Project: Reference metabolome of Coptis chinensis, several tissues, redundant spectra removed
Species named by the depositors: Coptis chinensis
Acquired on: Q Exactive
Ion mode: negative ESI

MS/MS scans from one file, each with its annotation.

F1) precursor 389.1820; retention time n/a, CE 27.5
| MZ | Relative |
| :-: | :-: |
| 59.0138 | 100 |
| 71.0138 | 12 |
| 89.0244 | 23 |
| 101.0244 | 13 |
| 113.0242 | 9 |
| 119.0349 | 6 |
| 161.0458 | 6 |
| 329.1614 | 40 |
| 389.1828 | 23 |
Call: Composition C18H29O9-; not identified further. Confidence 1.00.
Annotated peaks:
- 59.0138 C2H3O2-
- 71.0138 C3H3O2-
- 89.0244 C3H5O3-
- 101.0244 C4H5O3-
- 113.0242 C5H5O3-
- 119.0349 C4H7O4-
- 161.0458 C6H9O5-
- 329.1614 C16H25O7- (loss of C2H4O2)
- 389.1828 precursor

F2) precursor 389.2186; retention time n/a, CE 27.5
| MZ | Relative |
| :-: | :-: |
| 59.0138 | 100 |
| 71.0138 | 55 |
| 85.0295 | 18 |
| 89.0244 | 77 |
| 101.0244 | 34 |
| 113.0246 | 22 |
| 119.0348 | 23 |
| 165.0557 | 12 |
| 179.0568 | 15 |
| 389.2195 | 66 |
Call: Ion C19H33O8-, likely [M-H]- of C19H34O8; structure open. Class: Prenol lipids. Confidence 0.95.
Annotated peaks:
- 59.0138 C2H3O2-
- 71.0138 C3H3O2-
- 85.0295 C4H5O2-
- 89.0244 C3H5O3-
- 101.0244 C4H5O3-
- 113.0246 C5H5O3-
- 119.0348 C4H7O4-
- 165.0557 C9H9O3-
- 179.0568 C6H11O6-
- 389.2195 precursor

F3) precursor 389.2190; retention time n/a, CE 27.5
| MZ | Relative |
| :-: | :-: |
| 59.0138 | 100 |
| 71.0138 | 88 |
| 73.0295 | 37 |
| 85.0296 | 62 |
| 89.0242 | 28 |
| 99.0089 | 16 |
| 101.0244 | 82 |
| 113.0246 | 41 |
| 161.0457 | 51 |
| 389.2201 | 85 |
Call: Ion C19H33O8-, likely [M-H]- of C19H34O8; structure open. Class: Prenol lipids. Confidence 0.98.
Annotated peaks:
- 59.0138 C2H3O2-
- 71.0138 C3H3O2-
- 73.0295 C3H5O2-
- 85.0296 C4H5O2-
- 89.0242 C3H5O3-
- 99.0089 C4H3O3-
- 101.0244 C4H5O3-
- 113.0246 C5H5O3-
- 161.0457 C6H9O5-
- 389.2201 precursor

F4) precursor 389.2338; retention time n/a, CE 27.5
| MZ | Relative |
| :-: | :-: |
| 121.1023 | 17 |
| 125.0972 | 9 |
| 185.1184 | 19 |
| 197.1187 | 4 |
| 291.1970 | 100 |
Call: Best ion formula, uncertain: C23H33O5-. Confidence 0.87.
Annotated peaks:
- 121.1023 C9H13-
- 125.0972 C8H13O-
- 185.1184 C10H17O3-
- 197.1187 C11H17O3-
- 291.1970 C18H27O3- (loss of C5H6O2)

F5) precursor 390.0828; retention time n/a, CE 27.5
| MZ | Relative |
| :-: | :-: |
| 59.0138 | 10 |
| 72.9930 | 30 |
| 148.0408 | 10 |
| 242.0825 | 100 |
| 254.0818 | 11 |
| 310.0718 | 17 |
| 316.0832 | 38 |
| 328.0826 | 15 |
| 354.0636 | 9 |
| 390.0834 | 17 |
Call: Composition C18H16NO9-; not identified further. Confidence 0.99.
Annotated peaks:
- 59.0138 C2H3O2-
- 72.9930 C2HO3-
- 148.0408 C8H6NO2-
- 242.0825 C14H12NO3-
- 254.0818 C15H12NO3-
- 310.0718 C17H12NO5- (loss of CH4O4)
- 316.0832 C16H14NO6- (loss of C2H2O3)
- 328.0826 C17H14NO6- (loss of CH2O3)
- 354.0636 C18H12NO7- (loss of 2 H2O)
- 390.0834 precursor

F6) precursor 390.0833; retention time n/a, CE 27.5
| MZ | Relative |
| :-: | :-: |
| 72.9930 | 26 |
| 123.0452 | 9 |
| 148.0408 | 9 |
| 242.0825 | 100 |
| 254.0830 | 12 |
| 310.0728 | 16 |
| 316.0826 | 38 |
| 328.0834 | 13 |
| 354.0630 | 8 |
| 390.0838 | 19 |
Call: Composition C18H16NO9-; not identified further. Confidence 0.99.
Annotated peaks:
- 72.9930 C2HO3-
- 123.0452 C7H7O2-
- 148.0408 C8H6NO2-
- 242.0825 C14H12NO3-
- 254.0830 C15H12NO3-
- 310.0728 C17H12NO5- (loss of CH4O4)
- 316.0826 C16H14NO6- (loss of C2H2O3)
- 328.0834 C17H14NO6- (loss of CH2O3)
- 354.0630 C18H12NO7- (loss of 2 H2O)
- 390.0838 precursor

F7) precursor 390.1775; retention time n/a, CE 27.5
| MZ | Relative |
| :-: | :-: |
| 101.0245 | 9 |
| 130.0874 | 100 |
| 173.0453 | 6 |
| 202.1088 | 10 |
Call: Formula only (level 4): ion C17H28NO9-; adduct uncertain.
Annotated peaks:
- 101.0245 C4H5O3-
- 130.0874 C6H12NO2-
- 173.0453 C7H9O5-
- 202.1088 C9H16NO4-

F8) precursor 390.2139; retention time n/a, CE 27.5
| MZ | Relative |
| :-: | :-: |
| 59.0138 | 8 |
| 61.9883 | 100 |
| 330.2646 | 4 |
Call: Composition C18H32NO8-; not identified further. Confidence 0.98.
Annotated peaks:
- 59.0138 C2H3O2-

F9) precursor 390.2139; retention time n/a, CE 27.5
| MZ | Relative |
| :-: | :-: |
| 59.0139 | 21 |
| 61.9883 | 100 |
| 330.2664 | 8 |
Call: Composition C18H32NO8-; not identified further. Confidence 0.98.
Annotated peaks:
- 59.0139 C2H3O2-

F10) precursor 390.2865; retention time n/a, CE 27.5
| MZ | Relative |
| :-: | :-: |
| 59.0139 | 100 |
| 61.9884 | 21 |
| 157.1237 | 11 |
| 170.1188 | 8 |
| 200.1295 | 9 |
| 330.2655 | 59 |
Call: Best ion formula, uncertain: C20H40NO6-. Confidence 0.68.
Annotated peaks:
- 59.0139 C2H3O2-
- 157.1237 C9H17O2-
- 170.1188 C9H16NO2-
- 200.1295 C10H18NO3-
- 330.2655 C18H36NO4- (loss of C2H4O2)

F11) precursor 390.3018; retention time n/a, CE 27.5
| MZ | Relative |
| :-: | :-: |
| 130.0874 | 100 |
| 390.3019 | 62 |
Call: Composition C24H40NO3-; not identified further. Class: Carboxylic acids and derivatives. Confidence 1.00.
Annotated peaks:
- 130.0874 C6H12NO2-
- 390.3019 precursor

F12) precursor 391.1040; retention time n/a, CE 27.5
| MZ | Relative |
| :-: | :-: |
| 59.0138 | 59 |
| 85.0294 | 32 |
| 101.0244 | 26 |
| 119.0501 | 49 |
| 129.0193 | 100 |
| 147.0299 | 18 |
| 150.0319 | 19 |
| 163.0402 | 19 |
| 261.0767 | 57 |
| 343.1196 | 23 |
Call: Best ion formula, uncertain: C19H19O9-. Confidence 0.88.
Annotated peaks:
- 59.0138 C2H3O2-
- 85.0294 C4H5O2-
- 101.0244 C4H5O3-
- 119.0501 C8H7O-
- 129.0193 C5H5O4-
- 147.0299 C5H7O5-
- 150.0319 C8H6O3-•
- 163.0402 C9H7O3-
- 261.0767 C14H13O5-

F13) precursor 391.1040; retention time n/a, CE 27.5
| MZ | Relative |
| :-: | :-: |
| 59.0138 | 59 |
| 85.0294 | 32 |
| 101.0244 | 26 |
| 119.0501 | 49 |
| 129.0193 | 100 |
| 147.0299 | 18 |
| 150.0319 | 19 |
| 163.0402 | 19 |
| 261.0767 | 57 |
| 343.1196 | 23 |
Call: Best ion formula, uncertain: C19H19O9-. Confidence 0.88.
Annotated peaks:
- 59.0138 C2H3O2-
- 85.0294 C4H5O2-
- 101.0244 C4H5O3-
- 119.0501 C8H7O-
- 129.0193 C5H5O4-
- 147.0299 C5H7O5-
- 150.0319 C8H6O3-•
- 163.0402 C9H7O3-
- 261.0767 C14H13O5-

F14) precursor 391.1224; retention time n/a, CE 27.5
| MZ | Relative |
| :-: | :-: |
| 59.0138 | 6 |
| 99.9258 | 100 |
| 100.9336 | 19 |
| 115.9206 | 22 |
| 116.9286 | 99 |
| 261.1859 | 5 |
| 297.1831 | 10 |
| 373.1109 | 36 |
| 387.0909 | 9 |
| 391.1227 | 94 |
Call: Not annotated.

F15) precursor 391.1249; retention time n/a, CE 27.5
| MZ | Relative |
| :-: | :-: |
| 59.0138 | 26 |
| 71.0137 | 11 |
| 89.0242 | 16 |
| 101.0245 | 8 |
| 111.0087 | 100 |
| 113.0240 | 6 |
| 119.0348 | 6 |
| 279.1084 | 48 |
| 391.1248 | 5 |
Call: Composition C16H23O11-; not identified further. Confidence 1.00.
Annotated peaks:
- 59.0138 C2H3O2-
- 71.0137 C3H3O2-
- 89.0242 C3H5O3-
- 101.0245 C4H5O3-
- 111.0087 C5H3O3-
- 113.0240 C5H5O3-
- 119.0348 C4H7O4-
- 279.1084 C11H19O8-
- 391.1248 precursor

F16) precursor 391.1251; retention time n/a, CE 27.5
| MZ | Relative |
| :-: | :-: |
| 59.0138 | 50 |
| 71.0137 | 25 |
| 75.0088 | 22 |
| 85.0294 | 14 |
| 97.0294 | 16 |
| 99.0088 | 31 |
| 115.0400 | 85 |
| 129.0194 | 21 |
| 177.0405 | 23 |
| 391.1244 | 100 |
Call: Composition C16H23O11-; not identified further. Confidence 0.99.
Annotated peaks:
- 59.0138 C2H3O2-
- 71.0137 C3H3O2-
- 75.0088 C2H3O3-
- 85.0294 C4H5O2-
- 97.0294 C5H5O2-
- 99.0088 C4H3O3-
- 115.0400 C5H7O3-
- 129.0194 C5H5O4-
- 177.0405 C6H9O6-
- 391.1244 precursor

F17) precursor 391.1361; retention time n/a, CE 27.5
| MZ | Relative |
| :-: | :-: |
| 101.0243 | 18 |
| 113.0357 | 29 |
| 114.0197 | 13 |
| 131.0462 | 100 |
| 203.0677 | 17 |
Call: Precursor ion composition C15H23N2O10-; no structure assigned.
Annotated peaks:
- 101.0243 C4H5O3-
- 113.0357 C4H5N2O2-
- 114.0197 C4H4NO3-
- 131.0462 C4H7N2O3-
- 203.0677 C7H11N2O5-

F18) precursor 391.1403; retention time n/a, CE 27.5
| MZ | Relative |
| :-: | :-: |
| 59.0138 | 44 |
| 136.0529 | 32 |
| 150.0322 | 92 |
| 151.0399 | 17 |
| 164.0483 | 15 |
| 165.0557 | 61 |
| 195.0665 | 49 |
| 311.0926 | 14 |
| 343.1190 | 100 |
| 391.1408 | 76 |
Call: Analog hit: methyl 4-[1,3-dihydroxy-1-(4-hydroxy-3-methoxyphenyl)propan-2-yl]oxy-3-methoxybenzoate | COC(=O)c1ccc(OC(CO)C(O)c2ccc(O)c(OC)c2)c(OC)c1 | [M-H]- | delta +14.0157 | +CH2. (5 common, 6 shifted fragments) Formula C20H24O8, [M-H]-. The link is tentative.
Annotated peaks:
- 59.0138 C2H3O2-
- 136.0529 C8H8O2-•
- 150.0322 C8H6O3-•
- 164.0483 C9H8O3-•
- 165.0557 C9H9O3-
- 195.0665 C10H11O4-
- 343.1190 C19H19O6- (loss of CH4O2)
- 391.1408 precursor

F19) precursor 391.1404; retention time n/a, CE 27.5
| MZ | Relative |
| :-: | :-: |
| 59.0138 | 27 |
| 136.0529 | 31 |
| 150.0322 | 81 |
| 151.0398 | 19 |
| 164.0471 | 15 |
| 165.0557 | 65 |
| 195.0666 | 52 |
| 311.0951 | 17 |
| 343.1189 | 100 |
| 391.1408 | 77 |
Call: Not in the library, but it fragments like methyl 4-[1,3-dihydroxy-1-(4-hydroxy-3-methoxyphenyl)propan-2-yl]oxy-3-methoxybenzoate (COC(=O)c1ccc(OC(CO)C(O)c2ccc(O)c(OC)c2)c(OC)c1) offset by +14.0157 = +CH2. (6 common, 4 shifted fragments) Likely C20H24O8, observed as [M-H]-. The link is tentative.
Annotated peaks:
- 59.0138 C2H3O2-
- 136.0529 C8H8O2-•
- 150.0322 C8H6O3-•
- 164.0471 C9H8O3-•
- 165.0557 C9H9O3-
- 195.0666 C10H11O4-
- 343.1189 C19H19O6- (loss of CH4O2)
- 391.1408 precursor

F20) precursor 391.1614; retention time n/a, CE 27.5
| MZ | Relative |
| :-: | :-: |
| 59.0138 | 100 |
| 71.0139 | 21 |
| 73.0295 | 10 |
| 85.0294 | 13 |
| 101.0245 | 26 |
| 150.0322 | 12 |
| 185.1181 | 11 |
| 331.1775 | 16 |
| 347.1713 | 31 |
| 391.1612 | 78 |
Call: Composition C17H27O10-; not identified further. Confidence 1.00.
Annotated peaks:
- 59.0138 C2H3O2-
- 71.0139 C3H3O2-
- 73.0295 C3H5O2-
- 85.0294 C4H5O2-
- 101.0245 C4H5O3-
- 150.0322 C8H6O3-•
- 185.1181 C10H17O3-
- 347.1713 C16H27O8- (loss of CO2)
- 391.1612 precursor

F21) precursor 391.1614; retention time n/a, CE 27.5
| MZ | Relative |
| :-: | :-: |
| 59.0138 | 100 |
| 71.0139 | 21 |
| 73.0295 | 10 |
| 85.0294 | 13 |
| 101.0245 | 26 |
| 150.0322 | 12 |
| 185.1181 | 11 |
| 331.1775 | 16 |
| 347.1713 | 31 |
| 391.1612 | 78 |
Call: Composition C17H27O10-; not identified further. Confidence 1.00.
Annotated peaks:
- 59.0138 C2H3O2-
- 71.0139 C3H3O2-
- 73.0295 C3H5O2-
- 85.0294 C4H5O2-
- 101.0245 C4H5O3-
- 150.0322 C8H6O3-•
- 185.1181 C10H17O3-
- 347.1713 C16H27O8- (loss of CO2)
- 391.1612 precursor

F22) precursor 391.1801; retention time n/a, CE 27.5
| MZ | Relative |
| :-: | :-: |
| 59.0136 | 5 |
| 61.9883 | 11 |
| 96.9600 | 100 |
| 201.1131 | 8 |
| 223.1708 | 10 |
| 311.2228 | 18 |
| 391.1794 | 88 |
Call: Composition C18H31O7S-; not identified further. Confidence 1.00.
Annotated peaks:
- 59.0136 C2H3O2-
- 96.9600 HO4S-
- 201.1131 C10H17O4-
- 223.1708 C14H23O2-
- 311.2228 C18H31O4- (loss of SO3)
- 391.1794 precursor

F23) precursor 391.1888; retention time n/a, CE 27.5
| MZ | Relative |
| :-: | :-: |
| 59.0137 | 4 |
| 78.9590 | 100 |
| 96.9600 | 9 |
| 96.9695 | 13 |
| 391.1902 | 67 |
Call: Best ion formula, uncertain: C18H32O7P-. Confidence 0.67.
Annotated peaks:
- 59.0137 C2H3O2-
- 78.9590 O3P-
- 96.9695 H2O4P-
- 391.1902 precursor

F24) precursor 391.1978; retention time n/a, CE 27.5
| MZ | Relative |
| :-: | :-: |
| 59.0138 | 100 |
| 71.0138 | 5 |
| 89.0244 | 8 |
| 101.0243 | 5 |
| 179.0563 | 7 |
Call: Composition C18H31O9-; not identified further. Class: Fatty Acyls. Confidence 1.00.
Annotated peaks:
- 59.0138 C2H3O2-
- 71.0138 C3H3O2-
- 89.0244 C3H5O3-
- 101.0243 C4H5O3-
- 179.0563 C6H11O6-

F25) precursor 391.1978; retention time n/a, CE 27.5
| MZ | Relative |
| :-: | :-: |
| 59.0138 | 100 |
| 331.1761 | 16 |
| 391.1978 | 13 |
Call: Composition C18H31O9-; not identified further. Class: Fatty Acyls. Confidence 1.00.
Annotated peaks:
- 59.0138 C2H3O2-
- 331.1761 C16H27O7- (loss of C2H4O2)
- 391.1978 precursor

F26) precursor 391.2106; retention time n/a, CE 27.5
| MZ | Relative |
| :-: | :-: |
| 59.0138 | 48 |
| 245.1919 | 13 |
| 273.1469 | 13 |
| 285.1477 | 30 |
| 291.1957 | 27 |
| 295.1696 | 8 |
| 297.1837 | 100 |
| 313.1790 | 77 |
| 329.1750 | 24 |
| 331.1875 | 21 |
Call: Unknown.

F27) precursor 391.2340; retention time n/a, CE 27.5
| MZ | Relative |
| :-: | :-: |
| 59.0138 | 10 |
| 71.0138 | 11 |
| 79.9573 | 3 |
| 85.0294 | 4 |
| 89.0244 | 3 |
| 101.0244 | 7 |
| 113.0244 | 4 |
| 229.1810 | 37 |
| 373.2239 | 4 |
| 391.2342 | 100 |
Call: Ion C19H35O8-, likely [M-H]- of C19H36O8; structure open. Confidence 0.99.
Chance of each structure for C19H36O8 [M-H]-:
- O=C(O)CCCCCCCCCCCCOC1OC(CO)C(O)C(O)C1O (in silico), p=15%
- not listed, p=85%
Annotated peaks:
- 59.0138 C2H3O2-
- 71.0138 C3H3O2-
- 85.0294 C4H5O2-
- 89.0244 C3H5O3-
- 101.0244 C4H5O3-
- 113.0244 C5H5O3-
- 229.1810 C13H25O3-
- 373.2239 C19H33O7- (loss of H2O)
- 391.2342 precursor

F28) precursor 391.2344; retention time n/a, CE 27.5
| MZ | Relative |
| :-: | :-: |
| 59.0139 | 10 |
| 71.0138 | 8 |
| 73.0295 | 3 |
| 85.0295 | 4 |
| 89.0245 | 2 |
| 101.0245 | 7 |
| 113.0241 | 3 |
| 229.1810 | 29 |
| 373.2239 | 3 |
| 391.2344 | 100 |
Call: Ion C19H35O8-, likely [M-H]- of C19H36O8; structure open. Confidence 0.99.
Chance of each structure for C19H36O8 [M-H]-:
- O=C(O)CCCCCCCCCCCCOC1OC(CO)C(O)C(O)C1O (in silico), p=15%
- not listed, p=85%
Annotated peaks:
- 59.0139 C2H3O2-
- 71.0138 C3H3O2-
- 73.0295 C3H5O2-
- 85.0295 C4H5O2-
- 89.0245 C3H5O3-
- 101.0245 C4H5O3-
- 113.0241 C5H5O3-
- 229.1810 C13H25O3-
- 373.2239 C19H33O7- (loss of H2O)
- 391.2344 precursor

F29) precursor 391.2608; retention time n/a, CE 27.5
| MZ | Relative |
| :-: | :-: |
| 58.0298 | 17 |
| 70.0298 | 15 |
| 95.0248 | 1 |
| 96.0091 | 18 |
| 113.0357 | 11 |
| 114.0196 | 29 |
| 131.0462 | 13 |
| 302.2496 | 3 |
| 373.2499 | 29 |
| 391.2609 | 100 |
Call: Ion C22H35N2O4-, likely [M-H]- of C22H36N2O4; structure open. Class: Carboxylic acids and derivatives. Confidence 0.99.
Annotated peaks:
- 58.0298 C2H4NO-
- 70.0298 C3H4NO-
- 95.0248 C4H3N2O-
- 96.0091 C4H2NO2-
- 113.0357 C4H5N2O2-
- 114.0196 C4H4NO3-
- 131.0462 C4H7N2O3-
- 302.2496 C20H32NO- (loss of C2H3NO3)
- 373.2499 C22H33N2O3- (loss of H2O)
- 391.2609 precursor

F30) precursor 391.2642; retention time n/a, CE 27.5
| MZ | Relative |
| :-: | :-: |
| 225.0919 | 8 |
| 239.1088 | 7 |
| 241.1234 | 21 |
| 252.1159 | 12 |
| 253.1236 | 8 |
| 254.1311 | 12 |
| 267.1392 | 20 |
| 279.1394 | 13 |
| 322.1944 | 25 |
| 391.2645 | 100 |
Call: Ion C27H35O2-, likely [M-H]- of C27H36O2; structure open. Confidence 0.99.
Annotated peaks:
- 225.0919 C15H13O2-
- 239.1088 C16H15O2-
- 241.1234 C16H17O2-
- 252.1159 C17H16O2-•
- 253.1236 C17H17O2-
- 254.1311 C17H18O2-•
- 267.1392 C18H19O2-
- 279.1394 C19H19O2-
- 322.1944 C22H26O2-•
- 391.2645 precursor
